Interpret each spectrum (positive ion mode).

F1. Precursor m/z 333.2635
55.0544 (31, C4H7+), 67.0543 (79, C5H7+), 69.0699 (40, C5H9+), 79.0541 (34, C6H7+), 81.0698 (100, C6H9+), 83.0854 (20, C6H11+), 91.0542 (19, C7H7+), 93.0698 (43, C7H9+), 95.0854 (89, C7H11+), 97.0646 (18, C6H9O+), 105.0700 (22, C8H9+), 107.0855 (30, C8H11+), 109.1012 (48, C8H13+), 121.1014 (23, C9H13+), 135.1168 (17, C10H15+), 147.1166 (19, C11H15+), 261.2214 (29, C18H29O+ (loss of H8O4)), 279.2319 (98, C18H31O2+ (loss of 3 H2O))
Call: Likely formula C18H36O5 ([M+H]+, ion C18H37O5+). Likely class: Fatty Acyls. tR 5.5 min.
Possible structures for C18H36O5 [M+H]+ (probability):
- CCCCCC(O)C(O)CC(O)CCCCCCCCC(=O)O (in silico) (5%)
- 9,10,13-trihydroxystearic acid, CCCCCC(O)CCC(O)C(O)CCCCCCCC(=O)O (4%)
- 9,12,13-trihydroxyoctadecanoic acid, CCCCCC(O)C(O)CCC(O)CCCCCCCC(=O)O (in silico) (3%)
- something else (88%)

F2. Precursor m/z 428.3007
60.0810 (18, C3H10N+), 67.0543 (6, C5H7+), 69.0699 (4, C5H9+), 79.0542 (6, C6H7+), 81.0699 (7, C6H9+), 85.0284 (100, C4H5O2+), 91.0542 (6, C7H7+), 93.0698 (7, C7H9+), 95.0855 (6, C7H11+), 107.0856 (5, C8H11+), 121.1012 (11, C9H13+), 133.1012 (5, C10H13+), 137.0960 (5, C9H13O+), 144.1019 (5, C7H14NO2+), 165.0911 (5, C10H13O2+), 249.1847 (9, C16H25O2+), 351.2163 (5, C20H31O5+ (loss of C3H11NO)), 428.3003 (93, precursor)
Call: Level 3: CAR 16:2;O2 | C23H41NO6 | [M+H]+. tR 5.5 min.

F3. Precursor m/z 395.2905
67.0543 (28, C5H7+), 69.0699 (11, C5H9+), 70.0652 (100, C4H8N+), 79.0542 (10, C6H7+), 81.0699 (25, C6H9+), 87.0917 (34, C4H11N2+), 88.0757 (15, C4H10NO+), 91.0543 (11, C7H7+), 95.0855 (11, C7H11+), 105.0698 (10, C8H9+), 119.0858 (9, C9H11+), 129.0698 (10, C10H9+), 147.0806 (14, C10H11O+), 163.0752 (8, C10H11O2+), 330.2426 (15, C21H32NO2+ (loss of CH7NO2)), 359.2694 (41, C22H35N2O2+ (loss of 2 H2O)), 377.2793 (71, C22H37N2O3+ (loss of H2O)), 395.2901 (55, precursor)
Call: Ion formula C22H39N2O4+; adduct and structure open. tR 5.5 min.

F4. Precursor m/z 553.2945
60.0809 (12, C3H10N+), 67.0543 (16, C5H7+), 79.0542 (12, C6H7+), 81.0700 (10, C6H9+), 84.0444 (14, C4H6NO+), 84.0807 (7, C5H10N+), 85.0284 (92, C4H5O2+), 91.0542 (25, C7H7+), 93.0699 (10, C7H9+), 95.0855 (7, C7H11+), 105.0695 (12, C8H9+), 117.0697 (10, C9H9+), 119.0857 (12, C9H11+), 130.0499 (19, C5H8NO3+), 131.0854 (7, C10H11+), 144.1022 (9, C7H14NO2+), 331.1909 (10, C15H32NaO4S+), 553.2937 (100, precursor)
Call: Ion formula C26H46N2NaO7S+; adduct and structure open. This ion alone may not settle the call. tR 5.5 min.

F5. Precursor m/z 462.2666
81.0698 (19, C6H9+), 93.0699 (18, C7H9+), 95.0856 (23, C7H11+), 105.0700 (26, C8H9+), 107.0854 (21, C8H11+), 119.0854 (24, C9H11+), 126.0220 (100, C2H8NO3S+), 131.0858 (19, C10H11+), 145.1011 (18, C11H13+), 157.1012 (23, C12H13+), 159.1168 (26, C12H15+), 199.1478 (17, C15H19+), 208.0634 (17, C7H14NO4S+), 209.1326 (35, C16H17+), 227.1436 (18, C16H19O+), 319.2422 (34, C24H31+), 337.2522 (57, C24H33O+), 462.2657 (99, precursor)
Call: Level 3: related to the [M+H-2H2O]+ ion of (((7a,12b)-7,12-dihydroxy-24-oxocholan-24-yl)amino)ethanesulfonic acid, CC(CCC(=O)NCCS(=O)(=O)O)C1CCC2C3C(O)CC4CCCCC4(C)C3CC(O)C12C, with -H2 (-2.0157 Da). That gives C26H40NO4S+. The scaffold is a hypothesis. tR 5.5 min.

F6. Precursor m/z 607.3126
106.0652 (8, C7H8N+), 124.0757 (3), 148.0757 (45, C9H10NO+), 166.0862 (100, C9H12NO2+), 168.1018 (3), 180.1019 (6, C10H14NO2+), 273.1586 (9, C16H21N2O2+), 291.1700 (36, C16H23N2O3+), 299.1399 (2), 301.1547 (5, C17H21N2O3+), 303.1705 (3), 333.1810 (2), 346.1909 (5, C22H24N3O+), 464.2192 (7), 465.2245 (4), 482.2301 (2), 589.3008 (11, C33H41N4O6+ (loss of H2O)), 607.3069 (3, precursor)
Call: Likely formula C33H42N4O7 ([M+H]+, ion C33H43N4O7+). Likely class: Tetrapyrroles and derivatives. tR 5.5 min.

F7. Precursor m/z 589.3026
84.0808 (9, C5H10N+), 86.0965 (12, C5H12N+), 120.0807 (11, C8H10N+), 136.0759 (14, C8H10NO+), 164.0706 (18, C9H10NO2+), 211.1225 (13, C14H15N2+), 297.1230 (13, C17H17N2O3+), 299.1380 (8, C17H19N2O3+), 333.1827 (21, C21H23N3O+•), 343.1649 (82, C19H23N2O4+), 346.1902 (34, C22H24N3O+), 348.2067 (13, C22H26N3O+), 406.2141 (11), 450.2026 (8, C25H28N3O5+), 464.2181 (76, C26H30N3O5+), 465.2230 (25), 466.2339 (10, C26H32N3O5+), 589.2997 (100, precursor)
Call: Likely formula C33H40N4O6 ([M+H]+, ion C33H41N4O6+). Likely class: Tetrapyrroles and derivatives. tR 5.5 min.
Possible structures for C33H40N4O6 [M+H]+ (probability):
- CC=C1C(=Cc2[nH]c(C=C3N=C(CC4NC(=O)C(CC)=C4C)C(C)=C3CCC(=O)O)c(CCC(=O)O)c2C)NC(=O)C1C (in silico) (12%)
- something else (88%)

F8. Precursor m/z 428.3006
60.0810 (17, C3H10N+), 67.0544 (7, C5H7+), 79.0543 (6, C6H7+), 81.0699 (8, C6H9+), 85.0284 (100, C4H5O2+), 91.0542 (6, C7H7+), 93.0699 (8, C7H9+), 95.0856 (6, C7H11+), 107.0856 (6, C8H11+), 109.1011 (4, C8H13+), 119.0858 (5, C9H11+), 121.1012 (11, C9H13+), 133.1012 (5, C10H13+), 135.1167 (4, C10H15+), 137.0963 (6, C9H13O+), 165.0911 (19, C10H13O2+), 249.1848 (7, C16H25O2+), 428.3004 (91, precursor)
Call: Lipid: CAR 16:2;O2 (C23H41NO6, [M+H]+). tR 5.5 min.

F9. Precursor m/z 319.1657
79.0543 (6, C6H7+), 81.0699 (10, C6H9+), 93.0702 (6, C7H9+), 95.0857 (6, C7H11+), 105.0701 (6, C8H9+), 106.0651 (15, C7H8N+), 132.0806 (6, C9H10N+), 134.0600 (10, C8H8NO+), 135.0679 (6), 136.0758 (6, C8H10NO+), 148.0757 (100, C9H10NO+), 166.0864 (80, C9H12NO2+), 176.0710 (5, C10H10NO2+), 194.0813 (43, C10H12NO3+), 273.1602 (26, C16H21N2O2+ (loss of CH2O2)), 291.1695 (5, C16H23N2O3+ (loss of CO)), 301.1542 (28, C17H21N2O3+ (loss of H2O)), 319.1626 (6, precursor)
Call: Likely formula C17H22N2O4 ([M+H]+, ion C17H23N2O4+). tR 5.5 min.

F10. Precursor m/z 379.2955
55.0545 (7, C4H7+), 67.0543 (24, C5H7+), 69.0699 (8, C5H9+), 72.0807 (53, C4H10N+), 81.0698 (22, C6H9+), 91.0542 (7, C7H7+), 93.0698 (7, C7H9+), 95.0853 (8, C7H11+), 119.0855 (8, C9H11+), 129.0697 (8, C10H9+), 147.0805 (13, C10H11O+), 163.0751 (8, C10H11O2+), 175.0752 (7, C11H11O2+), 273.1846 (7), 290.2107 (7, C18H28NO2+ (loss of C4H11NO)), 344.2576 (25, C22H34NO2+ (loss of H2O + NH3)), 361.2843 (100, C22H37N2O2+ (loss of H2O)), 379.2947 (55, precursor)
Call: Likely formula C22H38N2O3 ([M+H]+, ion C22H39N2O3+). tR 5.5 min.

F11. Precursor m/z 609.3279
106.0649 (10, C7H8N+), 108.0808 (28, C7H10N+), 126.0916 (6, C7H12NO+), 148.0756 (43, C9H10NO+), 150.0913 (32, C9H12NO+), 166.0862 (100, C9H12NO2+), 168.1019 (49, C9H14NO2+), 209.1320 (8, C16H17+), 273.1587 (13, C16H21N2O2+), 275.1753 (6, C16H23N2O2+), 291.1701 (36, C16H23N2O3+), 293.1858 (48, C16H25N2O3+), 301.1542 (29, C17H21N2O3+), 343.1639 (6, C19H23N2O4+), 359.1595 (6, C19H23N2O5+), 466.2326 (6, C26H32N3O5+), 484.2450 (7, C26H34N3O6+), 591.3177 (8, C33H43N4O6+ (loss of H2O))
Call: Likely formula C33H44N4O7 ([M+H]+, ion C33H45N4O7+). Likely class: Tetrapyrroles and derivatives. tR 5.5 min.

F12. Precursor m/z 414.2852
55.0544 (4, C4H7+), 57.0337 (4), 60.0810 (15, C3H10N+), 67.0543 (5, C5H7+), 69.0699 (6, C5H9+), 79.0542 (3), 81.0699 (6, C6H9+), 83.0855 (3), 85.0283 (100, C4H5O2+), 91.0541 (4), 93.0699 (5, C7H9+), 95.0855 (6, C7H11+), 119.0854 (5, C9H11+), 144.1020 (4, C7H14NO2+), 175.1480 (3), 185.1324 (3), 221.1535 (5, C14H21O2+), 414.2823 (22, precursor)
Call: Level 3: CAR 15:2;O2 | C22H39NO6 | [M+H]+. tR 5.6 min.

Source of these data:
Sample origin: Mus musculus
Mass spectrometer: Q Exactive
This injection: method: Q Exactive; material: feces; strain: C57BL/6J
Data set: Hyperglycemic Gut Antibiotic Resilience
Tags: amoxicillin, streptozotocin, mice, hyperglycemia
